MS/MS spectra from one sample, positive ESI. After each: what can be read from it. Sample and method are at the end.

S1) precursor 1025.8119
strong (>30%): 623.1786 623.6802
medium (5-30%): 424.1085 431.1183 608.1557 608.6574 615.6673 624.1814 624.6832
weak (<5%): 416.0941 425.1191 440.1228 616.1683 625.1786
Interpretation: No confident match or formula. Retention time: 5.8 min.

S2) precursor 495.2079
strong (>30%): 127.0388 [C6H7O3+]
medium (5-30%): 85.0291 [C4H5O2+] 97.0296 99.0443 [C5H7O2+] 103.0389 [C4H7O3+] 109.0284 [C6H5O2+] 128.0413 145.0500 [C6H9O4+] 147.0282 [C5H7O5+] 159.0284 [C6H7O5+] 187.0594 [C8H11O5+] 213.0391 [C9H9O6+] 231.0501 [C9H11O7+] 273.0588
weak (<5%): 81.0341 [C5H5O+] 105.0188 133.0872 169.0474 291.0703 339.0717 357.0837 375.0973
Interpretation: Ion C21H35O13+, likely [M+H]+ of C21H34O13; structure open. Retention time: 4.7 min.

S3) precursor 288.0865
strong (>30%): 273.0628 [C14H11NO5+•]
medium (5-30%): 230.0451 [C12H8NO4+ (C3H6O lost)] 274.0656 288.0865 [precursor]
weak (<5%): 245.0679
Interpretation: Ion C15H14NO5+, likely [M+H]+ of C15H13NO5; structure open. Retention time: 5.1 min.

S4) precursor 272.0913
strong (>30%): 257.0682 [C14H11NO4+•] 272.0914 [precursor]
medium (5-30%): 214.0493 [C12H8NO3+ (C3H6O lost)] 229.0727 [C13H11NO3+•] 258.0716
weak (<5%): 244.0961 [C14H14NO3+ (CO lost)]
Interpretation: Ion C15H14NO4+, likely [M+H]+ of C15H13NO4; structure open. Retention time: 5.6 min.

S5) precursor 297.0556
strong (>30%): 158.9761 [C7H5Cl2+] 160.9731 297.0552 [precursor]
medium (5-30%): 109.0762 [C6H9N2+] 159.9795 172.9914 [C8H7Cl2+] 174.9885 176.0384 [C11H9Cl+•] 178.0356 200.9865 [C9H7Cl2O+ (C5H8N2 lost)] 202.9831 255.0081 [C11H9Cl2N2O+ (C3H6 lost)] 257.0049
weak (<5%): 69.0459 81.0450 [C4H5N2+ from *Cn1ccnc1] 141.0693 [C11H9+] 164.0377 186.9713 [C8H5Cl2O+] 199.0069 [C10H9Cl2+ (C4H6N2O lost)]
Interpretation: [M+H]+ of imazalil (C14H14Cl2N2O); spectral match. C=CCOC(Cn1ccnc1)c1ccc(Cl)cc1Cl. (Benzenoids / Benzene and substituted derivatives). Retention time: 4.9 min.

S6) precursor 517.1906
strong (>30%): 473.1988 [C20H34NaO11+ (CO2 lost)] 517.1888 [precursor]
medium (5-30%): 185.0400 311.1482 [C16H23O6+] 329.1564 [C14H26NaO7+] 359.1140 411.2009 412.2011 413.1774 [C18H30NaO9+] 431.1862 455.1901 [C20H32NaO10+ (CH2O3 lost)] 474.2031
weak (<5%): 109.0278 127.0373 [C4H8NaO3+] 369.1855 414.1855 432.1953 456.1931 457.1695 473.1410 475.2060 515.2156
Interpretation: Ion C21H34NaO13+, likely [M+Na]+ of C21H34O13; structure open. This ion alone may not settle the call. Retention time: 4.7 min.

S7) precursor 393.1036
strong (>30%): 109.0285 [C6H5O2+] 127.0389 [C6H7O3+]
medium (5-30%): 81.0370 85.0292 [C4H5O2+] 97.0297 99.0447 [C5H7O2+] 103.0396 [C4H7O3+] 128.0412 129.0183 [C5H5O4+] 145.0502 [C6H9O4+] 231.0495 [C9H11O7+] 331.0782
weak (<5%): 87.0080 110.0280 137.0589 [C8H9O2+] 146.0520 193.0506 253.0699
Interpretation: Ion formula C15H21O12+; adduct and structure open. Retention time: 4.7 min.

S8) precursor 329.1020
strong (>30%): 299.0551 [C16H11O6+ (C2H6 lost)] 329.1024 [precursor]
medium (5-30%): 271.0602 [C15H11O5+ (C3H6O lost)] 300.0586 314.0781 [C17H14O6+•]
weak (<5%): 181.0134 [C8H5O5+]
Interpretation: Ion C18H17O6+, likely [M+H]+ of C18H16O6; structure open. Likely class: Flavonoids. Retention time: 4.8 min.
Candidates for C18H16O6 [M+H]+, with the chance of each: 0.20 COc1cc(OC)c2c(=O)cc(-c3ccc(O)cc3)oc2c1OC (in silico); 0.03 2-(4-hydroxyphenyl)-6,7,8-trimethoxychromen-4-one, COc1cc2c(=O)cc(-c3ccc(O)cc3)oc2c(OC)c1OC; 0.77 not listed

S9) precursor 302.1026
strong (>30%): 241.0733 [C14H11NO3+•] 269.0681 [C15H11NO4+•] 287.0793 [C15H13NO5+•] 302.1021 [precursor]
medium (5-30%): 226.0507 [C13H8NO3+ (C3H8O2 lost)] 242.0771 270.0713 272.0555 [C14H10NO5+ (C2H6 lost)] 286.0727 288.0818
weak (<5%): 198.0549 [C12H8NO2+] 244.0607 [C13H10NO4+ (C3H6O lost)] 258.0750 [C14H12NO4+ (C2H4O lost)]
Interpretation: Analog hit: 2-hydroxy-1,3-dimethoxy-10-methylacridin-9-one | COc1cc2c(c(OC)c1O)c(=O)c1ccccc1n2C | [M+H]+ | delta +15.9949 | +O. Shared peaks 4, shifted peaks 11. Formula C16H15NO5, [M+H]+. The formula is firmer than the structure. Retention time: 5.2 min.

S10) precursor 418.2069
strong (>30%): 93.0698 [C7H9+] 105.0339 [C7H5O+] 107.0855 [C8H11+] 135.1164 [C10H15+]
medium (5-30%): 91.0550 [C7H7+] 98.9763 108.0912 115.0769 123.0432 [C7H7O2+] 127.0391 [C6H7O3+] 145.0484 149.0964 [C10H13O+] 251.0552 289.0516 371.1380
Interpretation: Ion C19H32NO9+, likely [M+NH4]+ of C19H28O9; structure open. Retention time: 4.8 min.

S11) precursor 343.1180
strong (>30%): 282.0883 [C17H14O4+•] 313.0707 [C17H13O6+ (C2H6 lost)] 343.1179 [precursor]
medium (5-30%): 281.0805 [C17H13O4+ (C2H6O2 lost)] 283.0919 285.0756 [C16H13O5+ (C3H6O lost)] 297.0755 [C17H13O5+ (C2H6O lost)] 299.0913 [C17H15O5+ (C2H4O lost)] 300.0948 309.0758 [C18H13O5+ (CH6O lost)] 310.0826 [C18H14O5+•] 311.0899 [C18H15O5+ (CH4O lost)] 314.0739 327.0865 [C18H15O6+ (CH4 lost)] 328.0933 [C18H16O6+•]
weak (<5%): 153.0177 [C7H5O4+] 253.0854 [C16H13O3+ (C3H6O3 lost)] 280.0726 286.0789 311.0576
Interpretation: Level 2: Scutellarein tetramethyl ether | C19H18O6 | [M+H]+ | O(C)c1ccc(-c2cc(=O)c3c(OC)c(OC)c(OC)cc3o2)cc1. Belongs to Flavonoids. Retention time: 5.8 min.

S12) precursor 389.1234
strong (>30%): 325.0704 [C18H13O6+ (C2H8O2 lost)] 359.0763 [C18H15O8+ (C2H6 lost)] 373.0910 [C19H17O8+ (CH4 lost)] 374.0988 [C19H18O8+•] 389.1234 [precursor]
medium (5-30%): 285.0746 [C16H13O5+] 297.0753 [C17H13O5+ (C3H8O3 lost)] 298.0813 299.0904 [C17H15O5+ (C3H6O3 lost)] 313.0710 [C17H13O6+ (C3H8O2 lost)] 326.0740 327.0507 [C17H11O7+ (C3H10O lost)] 327.0843 328.0927 [C18H16O6+•] 331.0818 [C17H15O7+ (C3H6O lost)] 341.0654 [C18H13O7+ (C2H8O lost)] 343.0790 355.0804 [C19H15O7+ (CH6O lost)] 356.0889 [C19H16O7+•] 357.0922 360.0791 375.1039
Interpretation: C20H20O8, [M+H]+: Artemetin or an isomer (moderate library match). COc1ccc(-c2oc3cc(OC)c(OC)c(O)c3c(=O)c2OC)cc1OC. Belongs to Flavonoids. Retention time: 5.1 min.

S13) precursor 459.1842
strong (>30%): 373.1833 [C16H30NaO8+ (C3H2O3 lost)] 415.1947 [C18H32NaO9+ (CO2 lost)] 459.1843 [precursor]
medium (5-30%): 211.1306 [C10H20NaO3+] 374.1859 416.1972
weak (<5%): 417.2003
Interpretation: Ion C19H32NaO11+, likely [M+Na]+ of C19H32O11; structure open. Retention time: 4.9 min.

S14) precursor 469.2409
strong (>30%): 317.1206 [C12H22NaO8+] 469.2406 [precursor]
medium (5-30%): 155.0700 [C8H11O3+] 203.0521 [C6H12NaO6+] 203.1811 318.1227
weak (<5%): 185.0429 201.1625 319.1242 345.0987
Interpretation: Ion C22H38NaO9+, likely [M+Na]+ of C22H38O9; structure open. Retention time: 4.9 min.

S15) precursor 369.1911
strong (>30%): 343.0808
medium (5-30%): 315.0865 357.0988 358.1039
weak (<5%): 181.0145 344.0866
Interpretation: Unknown. Retention time: 5.3 min.

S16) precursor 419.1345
strong (>30%): 389.0869 [C19H17O9+ (C2H6 lost)] 419.1341 [precursor]
medium (5-30%): 371.0771 [C19H15O8+ (C2H8O lost)] 390.0910 404.1098 [C20H20O9+•]
weak (<5%): 361.0907 374.0644 391.0895 403.1028 [C20H19O9+ (CH4 lost)] 405.1135
Interpretation: Ion formula C21H23O9+; adduct and structure open. Likely class: Flavonoids. Retention time: 5.4 min.

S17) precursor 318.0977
strong (>30%): 285.0622 [C15H11NO5+•] 303.0732 [C15H13NO6+•] 318.0975 [precursor]
medium (5-30%): 229.0732 [C13H11NO3+•] 257.0677 [C14H11NO4+•] 258.0730 260.0525 286.0645 302.0665 [C15H12NO6+ (CH4 lost)] 304.0762
weak (<5%): 145.0323 149.0603 [C9H9O2+] 215.0524 228.0694 230.0805 [C13H12NO3+ (C3H4O3 lost)] 243.0513 259.0789 273.0599 274.0649 275.0826
Interpretation: Ion C16H16NO6+, likely [M+H]+ of C16H15NO6; structure open. Likely class: Quinolines and derivatives. Retention time: 5.3 min.

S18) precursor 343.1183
strong (>30%): 327.0867 [C18H15O6+ (CH4 lost)] 328.0931 [C18H16O6+•] 343.1180 [precursor]
medium (5-30%): 298.0824 [C17H14O5+•] 299.0911 [C17H15O5+ (C2H4O lost)] 313.0708 [C17H13O6+ (C2H6 lost)] 329.0967
weak (<5%): 167.0324 270.0921 282.0885 285.0745 300.0938 312.0633
Interpretation: Neutral formula C19H18O6 ([M+H]+); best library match 5,7,3',4'-Tetramethoxyflavone, SMILES COc1cc(OC)c2c(=O)cc(-c3ccc(OC)c(OC)c3)oc2c1. Compound class: Flavonoids. Retention time: 5.4 min.

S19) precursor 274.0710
strong (>30%): 231.0523 [C12H9NO4+•] 274.0702 [precursor]
medium (5-30%): 203.0579 [C11H9NO3+•] 259.0474 [C13H9NO5+•]
weak (<5%): 200.0703 [C12H10NO2+ (C2H2O3 lost)] 213.0416 214.0485 228.0654 [C13H10NO3+ (CH2O2 lost)] 230.0445 [C12H8NO4+ (C2H4O lost)] 232.0552 246.0745 256.0577 260.0488
Interpretation: Ion C14H12NO5+, likely [M+H]+ of C14H11NO5; structure open. Retention time: 4.7 min.

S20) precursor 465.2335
strong (>30%): 115.0756 [C6H11O2+] 217.1807 [C12H25O3+]
medium (5-30%): 69.0703 [C5H9+] 85.0277 [C4H5O2+] 97.0297 97.0653 [C6H9O+] 109.0275 [C6H5O2+] 116.0792 125.0968 [C8H13O+] 127.0390 [C6H7O3+] 133.0859 [C6H13O3+] 143.1065 [C8H15O2+] 145.0484 199.1689 [C12H23O2+] 218.1833
weak (<5%): 87.0084 [C3H3O3+] 159.0277 [C6H7O5+] 200.1700 231.0506 [C9H11O7+]
Interpretation: Ion formula C21H37O11+; adduct and structure open. Retention time: 5.6 min.

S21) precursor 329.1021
strong (>30%): 299.0547 [C16H11O6+ (C2H6 lost)] 329.1022 [precursor]
medium (5-30%): 271.0595 [C15H11O5+ (C3H6O lost)] 300.0582 314.0783 [C17H14O6+•]
weak (<5%): 181.0133 313.0706
Interpretation: Ion C18H17O6+, likely [M+H]+ of C18H16O6; structure open. Likely class: Flavonoids. Retention time: 4.7 min.
Candidates for C18H16O6 [M+H]+, with the chance of each: 0.20 COc1cc(OC)c2c(=O)cc(-c3ccc(O)cc3)oc2c1OC (in silico); 0.03 2-(4-hydroxyphenyl)-6,7,8-trimethoxychromen-4-one, COc1cc2c(=O)cc(-c3ccc(O)cc3)oc2c(OC)c1OC; 0.77 not listed

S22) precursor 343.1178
strong (>30%): 313.0705 [C17H13O6+ (C2H6 lost)] 343.1176 [precursor]
medium (5-30%): 284.0677 285.0756 [C16H13O5+ (C3H6O lost)] 314.0739 328.0941 330.0733
weak (<5%): 181.0131 [C8H5O5+] 312.0632
Interpretation: Putatively 6-Demethoxytangeretin (C19H18O6, [M+H]+): COc1ccc(-c2cc(=O)c3c(OC)cc(OC)c(OC)c3o2)cc1. Class: Flavonoids. Retention time: 5.5 min.

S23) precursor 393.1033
strong (>30%): 127.0389 [C6H7O3+]
medium (5-30%): 81.0341 [C5H5O+] 85.0293 [C4H5O2+] 97.0286 [C5H5O2+] 99.0451 103.0395 [C4H7O3+] 109.0293 [C6H5O2+] 129.0185 [C5H5O4+] 145.0498 [C6H9O4+] 213.0383 [C9H9O6+] 231.0496 [C9H11O7+] 253.0694 [C12H13O6+]
weak (<5%): 87.0078 [C3H3O3+] 128.0428 147.0300 169.0502 193.0497 [C10H9O4+] 195.0269 273.0601
Interpretation: Ion formula C15H21O12+; adduct and structure open. Retention time: 4.7 min.

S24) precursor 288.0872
strong (>30%): 273.0630 [C14H11NO5+•] 288.0867 [precursor]
medium (5-30%): 230.0452 [C12H8NO4+ (C3H6O lost)] 245.0682 [C13H11NO4+•] 274.0668
weak (<5%): 216.0657
Interpretation: Ion C15H14NO5+, likely [M+H]+ of C15H13NO5; structure open. Retention time: 5.2 min.

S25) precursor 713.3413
strong (>30%): 685.3460 [C36H45N8O6+ (CO lost)] 686.3493 713.3411 [precursor]
medium (5-30%): 126.0550 [C6H8NO2+] 159.0916 [C10H11N2+] 195.1128 [C10H15N2O2+] 212.1393 [C10H18N3O2+] 256.1445 [C15H18N3O+] 284.1390 [C16H18N3O2+] 353.1978 [C20H25N4O2+] 381.1926 [C21H25N4O3+] 398.2183 500.2657 528.2606 [C30H34N5O4+] 588.2935 614.3101 [C33H40N7O5+ (C4H5NO2 lost)] 616.2883 [C32H38N7O6+ (C5H7NO lost)] 642.3035 [C34H40N7O6+ (C3H5NO lost)] 643.3060 687.3522
weak (<5%): 382.1955 474.2151
Interpretation: Ion C37H45N8O7+, likely [M+H]+ of C37H44N8O7; structure open. Likely class: Carboxylic acids and derivatives. Retention time: 4.8 min.
Candidates for C37H44N8O7 [M+H]+, with the chance of each: 0.21 CC1NC(=O)CNC(=O)CNC(=O)C(Cc2ccccc2)NC(=O)C(Cc2c[nH]c3ccccc23)NC(=O)C2CCCN2C(=O)C2CCCN2C1=O (in silico); 0.79 not listed

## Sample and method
Source given for the study: food metagenome
Acquired on: maXis
Preparation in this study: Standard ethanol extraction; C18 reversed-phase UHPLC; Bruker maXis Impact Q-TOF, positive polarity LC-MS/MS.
Material: orange
Extract: ethanol
Method: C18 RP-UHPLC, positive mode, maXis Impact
Project: GFOP - Food - Plate12 fruit vegetable
Keywords: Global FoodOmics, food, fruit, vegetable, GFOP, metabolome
